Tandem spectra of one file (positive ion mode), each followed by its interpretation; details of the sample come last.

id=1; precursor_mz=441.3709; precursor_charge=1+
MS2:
441.3656 / 469
424.3650 / 314
423.3604 / 999 C30H47O+
247.2048 / 363 C17H27O+
221.1895 / 589 C15H25O+
203.1832 / 493
189.1626 / 344 C14H21+
187.1499 / 321 C14H19+
177.1608 / 405
175.1470 / 606 C13H19+
161.1313 / 366 C12H17+
149.1285 / 484
135.1150 / 393
133.0998 / 459 C10H13+
121.0996 / 405 C9H13+
119.0862 / 307 C9H11+
107.0842 / 528 C8H11+
95.0832 / 567
END
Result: Composition C30H49O2+; not identified further. Class: Prenol lipids. Estimated probability 0.96. Eluted at 5.4 min.

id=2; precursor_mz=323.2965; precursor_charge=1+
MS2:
323.2961 / 999 C21H39O2+ precursor
305.2850 / 67 C21H37O+
287.2774 / 39
121.1015 / 54 C9H13+
119.0864 / 45 C9H11+
113.0610 / 82 C6H9O2+
111.1174 / 26 C8H15+
109.1012 / 30 C8H13+
101.0629 / 28
97.0643 / 30 C6H9O+
95.0866 / 121 C7H11+
93.0707 / 52 C7H9+
91.0541 / 32 C7H7+
87.0447 / 83 C4H7O2+
83.0841 / 36 C6H11+
81.0699 / 53 C6H9+
81.0336 / 63 C5H5O+
79.0536 / 92 C6H7+
END
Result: Composition C21H39O2+; not identified further. Estimated probability 0.99. Eluted at 5.8 min.

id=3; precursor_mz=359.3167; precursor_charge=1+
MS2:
324.2891 / 69
323.2998 / 92
281.2797 / 125
263.2726 / 93 C19H35+
151.1497 / 69 C11H19+
137.1279 / 96
125.1326 / 193 C9H17+
123.1167 / 536 C9H15+
122.1051 / 68
111.1161 / 385 C8H15+
109.1013 / 708 C8H13+
101.0603 / 109
98.1062 / 78
97.1017 / 310 C7H13+
95.0858 / 999 C7H11+
85.1018 / 80
83.0843 / 231 C6H11+
81.0686 / 722 C6H9+
END
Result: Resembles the [M+H]+ spectrum of 2,4-dihydroxyheptadecyl acetate (CCCCCCCCCCCCCC(O)CC(O)COC(C)=O, m/z 331.2843); the precursor differs by +C2H4. That gives C21H42O4 ([M+H]+). The formula is firmer than the structure. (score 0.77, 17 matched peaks). Eluted at 6.2 min.

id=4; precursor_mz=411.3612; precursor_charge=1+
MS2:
411.3614 / 999 C29H47O+ precursor
393.3508 / 252 C29H45+
217.1944 / 301 C16H25+
215.1792 / 123 C16H23+
203.1785 / 332 C15H23+
191.1793 / 349 C14H23+
189.1636 / 263 C14H21+
177.1622 / 242 C13H21+
175.1476 / 149 C13H19+
163.1468 / 179 C12H19+
161.1312 / 195 C12H17+
149.1317 / 163 C11H17+
135.1158 / 142 C10H15+
133.1015 / 187 C10H13+
121.1010 / 172 C9H13+
119.0846 / 142 C9H11+
109.1004 / 326 C8H13+
95.0851 / 281 C7H11+
END
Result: Likely formula C29H46O ([M+H]+, ion C29H47O+). Class: Prenol lipids. Estimated probability 0.85. Eluted at 6.4 min.
Possible structures for C29H46O [M+H]+ (probability): 0.29 CC1(C)CCC2CCC3(C)C(=CCC4C5(C)CCC(=O)C(C)(C)C5CCC43C)C2C1; 0.03 CC1CCC2(C)CCC3(C)C(=CCC4C5(C)CCC(=O)C(C)C5CCC43C)C2C1C; 0.68 not listed

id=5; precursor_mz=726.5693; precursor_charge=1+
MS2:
726.5703 / 711 C38H80NO11+ precursor
682.5126 / 24
681.5102 / 65 C36H73O11+
443.3669 / 29
369.3425 / 17
313.3018 / 33
312.2975 / 181
311.2941 / 999 C20H39O2+
255.2318 / 97 C16H31O2+
228.2038 / 48
227.2006 / 612 C14H27O2+
177.1103 / 35
172.1422 / 55
171.1376 / 426 C10H19O2+
143.1059 / 77 C8H15O2+
135.1179 / 17
133.0846 / 68
89.0593 / 105
END
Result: Likely formula C38H76O11 ([M+NH4]+, ion C38H80NO11+). Class: Fatty Acyls. Estimated probability 0.97. Eluted at 6.4 min.
Possible structures for C38H76O11 [M+NH4]+ (probability): 0.49 CCCCCCCCCCCCCCCCCC(=O)OCCOCCOCCOCCOCCOCCOCCOCCOCCOCC; 0.10 CCCCCCCCCCCCOCCOCCOCCOCCOCCOCCOCCOCCOCCOC(=O)CCCCCCC; 0.09 CCCCCCCCC=CCCCCCCCCOCCOCCOCCOCCOCCOCCOCCOCCOCCOCCO; 0.03 CCCCCCCCCCCC(=O)OCCOCCOCCOCCOCCOCCOCCOCCOCCOCCCCCCCC; 0.29 not listed

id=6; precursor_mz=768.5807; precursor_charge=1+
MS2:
768.5797 / 669 C40H82NO12+ precursor
751.5590 / 13
601.3924 / 13
573.3558 / 17
359.2753 / 15
331.2467 / 12
256.2346 / 85
255.2313 / 567 C16H31O2+
229.2086 / 15
228.2042 / 135
227.2001 / 999 C14H27O2+
201.1744 / 14
200.1721 / 107
199.1687 / 940 C12H23O2+
172.1410 / 52
171.1380 / 466 C10H19O2+
95.0842 / 13
89.0591 / 13
END
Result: Likely formula C40H78O12 ([M+NH4]+, ion C40H82NO12+). Class: Glycerolipids. Estimated probability 0.98. Eluted at 6.8 min.
Possible structures for C40H78O12 [M+NH4]+ (probability): 0.44 CCCCCCCCCCCC(=O)OCCOCCOCCOCCOCCOCCOCCOCCOCCOC(=O)CCCCCCCCC; 0.08 CCCCCCCCCCCCCC(=O)OCCOCCOCCOCCOCCOCCOCCOCCOCCOC(=O)CCCCCCC (in silico); 0.48 not listed

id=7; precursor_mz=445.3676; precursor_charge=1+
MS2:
445.3624 / 96
429.3622 / 56
428.3626 / 127
427.3503 / 291
289.2220 / 47
205.1244 / 87 C13H17O2+
203.1075 / 80 C13H15O2+
199.1082 / 46
191.1059 / 48 C12H15O2+
175.1142 / 87
165.0912 / 999 C10H13O2+
164.0821 / 62
149.0963 / 105 C10H13O+
137.0950 / 68 C9H13O+
97.0999 / 77 C7H13+
95.0853 / 112 C7H11+
93.0692 / 62 C7H9+
83.0849 / 62 C6H11+
END
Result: Composition C29H49O3+; not identified further. Class: Prenol lipids. Estimated probability 1.00. Eluted at 7.2 min.
Possible structures for C29H48O3 [M+H]+ (probability): 0.09 Cc1c(C)c2c(c(C)c1O)CC(=O)C(C)(CCCC(C)CCCC(C)CCCC(C)C)O2; 0.07 Cc1c(C)c2c(c(C)c1O)CCC(C)(CCCC(C)CCCC(C)CCCC1(C)CO1)O2 (in silico); 0.03 Cc1c(C)c2c(c(C)c1O)CCC(C)(CCCC(C)CCCC(C)CCC1OC1(C)C)O2 (in silico); 0.81 not listed

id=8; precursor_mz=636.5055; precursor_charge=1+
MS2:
636.5085 / 163 C34H70NO9+ precursor
619.4796 / 33
587.4359 / 32
575.4261 / 36
329.3180 / 42 C24H41+
315.2327 / 52 C21H31O2+
311.2980 / 68 C20H39O2+
284.2494 / 34
256.2386 / 198
255.2321 / 999 C16H31O2+
227.2005 / 53 C14H27O2+
199.1679 / 49 C12H23O2+
172.1617 / 37
172.1406 / 104
171.1387 / 999 C10H19O2+
144.1256 / 36
137.1062 / 32
83.0852 / 35
END
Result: Likely formula C34H66O9 ([M+NH4]+, ion C34H70NO9+). Estimated probability 0.92. Eluted at 7.3 min.
Possible structures for C34H66O9 [M+NH4]+ (probability): 0.20 CCCCCCCCCCCCCC(=O)OCCOCCOCCOCCOCCOCCOC(=O)CCCCCCC (in silico); 0.03 CCCCCCCCCCCC(=O)OCCOCCOCCOCCOCCOCCOC(=O)CCCCCCCCC; 0.77 not listed

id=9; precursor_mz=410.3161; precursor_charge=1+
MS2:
410.3161 / 618 C28H42O2+ precursor
408.3013 / 253
273.1830 / 79 C18H25O2+
259.1699 / 83 C17H23O2+
217.1218 / 98 C14H17O2+
203.1081 / 160 C13H15O2+
191.1065 / 267 C12H15O2+
189.0926 / 169 C12H13O2+
152.0834 / 90
151.0765 / 999 C9H11O2+
150.0654 / 96
135.1176 / 98 C10H15+
123.1159 / 91 C9H15+
121.1027 / 143 C9H13+
109.1009 / 149 C8H13+
107.0860 / 97 C8H11+
95.0851 / 152 C7H11+
81.0686 / 226 C6H9+
END
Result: Level 4: C28H42O2+. Eluted at 7.7 min.

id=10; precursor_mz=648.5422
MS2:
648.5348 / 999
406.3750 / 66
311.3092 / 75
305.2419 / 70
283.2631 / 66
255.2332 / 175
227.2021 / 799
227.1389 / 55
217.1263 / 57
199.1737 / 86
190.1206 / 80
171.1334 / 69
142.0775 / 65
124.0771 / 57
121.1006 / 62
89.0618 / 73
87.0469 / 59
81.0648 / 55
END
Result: Unassigned. Eluted at 7.9 min.

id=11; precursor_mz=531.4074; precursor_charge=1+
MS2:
531.4096 / 98 C30H59O5S+ precursor
511.4916 / 72
510.4890 / 47
345.2120 / 242 C18H33O4S+
291.1999 / 109 C15H31O3S+
273.1897 / 109 C15H29O2S+
169.1958 / 64 C12H25+
123.0116 / 260 C3H7O3S+
113.1321 / 38
111.1167 / 47 C8H15+
106.9985 / 57 C2H3O5+
106.0031 / 47
105.0002 / 999 C3H5O2S+
99.1170 / 134 C7H15+
97.1008 / 83 C7H13+
85.1006 / 124 C6H13+
83.0848 / 43 C6H11+
77.0037 / 57
END
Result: Likely formula C30H58O5S ([M+H]+, ion C30H59O5S+). Class: Carboxylic acids and derivatives. Estimated probability 0.95. Eluted at 8.1 min.
Possible structures for C30H58O5S [M+H]+ (probability): 0.30 Didodecyl 3,3'-sulphinylbispropionate, CCCCCCCCCCCCOC(=O)CC[S+]([O-])CCC(=O)OCCCCCCCCCCCC; 0.04 CCCCCCCCCCCCOC(=O)CCSCCC(=O)OCCCCCCC(O)CCCCC; 0.03 CCCCCCCCCCCCOC(=O)CCSCC(O)C(=O)OCCCCCCCCCCCC; 0.03 CCCCCCCCCCCCOC(=O)CCSCCC(=O)OCCCCCCCCCCCCO (in silico); 0.60 not listed

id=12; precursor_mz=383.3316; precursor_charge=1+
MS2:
383.3318 / 297 C27H43O+ precursor
381.3474 / 57
381.3135 / 82
261.2599 / 54 C19H33+
249.2555 / 61 C18H33+
231.1743 / 62 C16H23O+
179.1789 / 46 C13H23+
175.1116 / 60 C12H15O+
163.1119 / 53 C11H15O+
159.1122 / 43
147.0818 / 125 C10H11O+
135.0790 / 85 C9H11O+
133.0655 / 50 C9H9O+
121.0649 / 999 C8H9O+
97.1051 / 54
95.0855 / 65 C7H11+
93.0721 / 45
81.0710 / 57 C6H9+
END
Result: Composition C27H43O+; not identified further. Estimated probability 0.93. Eluted at 8.3 min.

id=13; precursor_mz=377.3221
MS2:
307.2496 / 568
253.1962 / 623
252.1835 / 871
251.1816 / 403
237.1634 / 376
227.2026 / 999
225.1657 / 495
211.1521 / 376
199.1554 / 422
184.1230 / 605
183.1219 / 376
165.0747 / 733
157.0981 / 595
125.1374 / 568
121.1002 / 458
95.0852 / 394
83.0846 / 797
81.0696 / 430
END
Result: No confident match or formula. Eluted at 8.4 min.

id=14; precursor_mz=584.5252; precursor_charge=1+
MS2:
584.5237 / 83 C35H70NO5+ precursor
567.5175 / 90
566.5132 / 283 C35H68NO4+
564.5382 / 45
525.5101 / 165
524.5040 / 331 C33H66NO3+
506.4905 / 76 C33H64NO2+
283.2655 / 86 C18H35O2+
270.2803 / 61 C17H36NO+
256.2351 / 83
255.2330 / 888 C16H31O2+
252.2682 / 176 C17H34N+
228.2048 / 65
227.2012 / 999 C14H27O2+
109.1009 / 81 C8H13+
95.0860 / 63 C7H11+
83.0852 / 33
81.0718 / 30
END
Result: Ion formula probably C35H70NO5+. Estimated probability 0.58. Eluted at 8.5 min.

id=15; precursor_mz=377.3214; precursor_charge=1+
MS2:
377.3214 / 999 C28H41+ precursor
307.2474 / 106
297.2559 / 65 C22H33+
293.2312 / 65
253.1925 / 184 C19H25+
252.1842 / 110
251.1778 / 125 C19H23+
227.2031 / 123
225.1646 / 76 C17H21+
199.1486 / 95 C15H19+
183.1152 / 92 C14H15+
171.1183 / 140 C13H15+
169.1018 / 78 C13H13+
157.1020 / 301 C12H13+
128.0621 / 111
125.1341 / 218 C9H17+
83.0855 / 102 C6H11+
81.0696 / 73 C6H9+
END
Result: Composition C28H41+; not identified further. Class: Steroids and steroid derivatives. Estimated probability 0.99. Eluted at 8.7 min.

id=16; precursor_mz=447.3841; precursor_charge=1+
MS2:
447.3860 / 446 C29H51O3+ precursor
445.2485 / 57
430.3782 / 116
429.3714 / 705 C29H49O2+
386.3562 / 67
385.3443 / 101 C27H45O+
205.1240 / 170 C13H17O2+
181.0869 / 71 C10H13O3+
175.1125 / 83 C12H15O+
166.0972 / 116
165.0911 / 999 C10H13O2+
163.1140 / 64
163.0751 / 491 C10H11O2+
149.0989 / 90
136.0851 / 76
135.0800 / 514 C9H11O+
107.0854 / 172 C8H11+
85.1022 / 56 C6H13+
END
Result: Composition C29H51O3+; not identified further. Class: Prenol lipids. Estimated probability 1.00. Eluted at 8.7 min.

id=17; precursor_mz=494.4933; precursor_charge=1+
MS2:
494.4948 / 844 C32H64NO2+ precursor
491.4278 / 40
477.4862 / 388
476.4833 / 999 C32H62NO+
474.4564 / 41
257.2664 / 206
256.2643 / 665 C16H34NO+
239.2544 / 125
238.2527 / 596 C16H32N+
221.2261 / 118 C16H29+
156.1711 / 61
125.1336 / 58 C9H17+
123.1142 / 130
109.1016 / 201 C8H13+
98.9836 / 169
95.0856 / 303 C7H11+
83.0860 / 91 C6H11+
81.0692 / 273 C6H9+
END
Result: Ion formula probably C32H64NO2+. Estimated probability 0.83. Eluted at 8.9 min.

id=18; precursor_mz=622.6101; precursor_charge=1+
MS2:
606.6057 / 30
605.6068 / 165
604.6010 / 442 C40H78NO2+
587.6007 / 52
586.5964 / 78 C40H76NO+
574.5905 / 18
340.3568 / 32
283.2740 / 20
282.2763 / 157 C18H36NO+
265.2700 / 196
264.2690 / 999 C18H34N+
259.7901 / 22
253.2768 / 28
252.2695 / 129 C17H34N+
247.2416 / 21
236.2381 / 90 C16H30N+
228.2345 / 18
109.1031 / 23
END
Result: Likely formula C40H79NO3 ([M+H]+, ion C40H80NO3+). Class: Sphingolipids. Estimated probability 0.98. Eluted at 9.9 min.

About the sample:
Organism or sample type: Homo sapiens
Acquired on: maXis
Extract: 90% ethanol
Material: feces (swab extract)
Study: AMG 500 09202016
Accession: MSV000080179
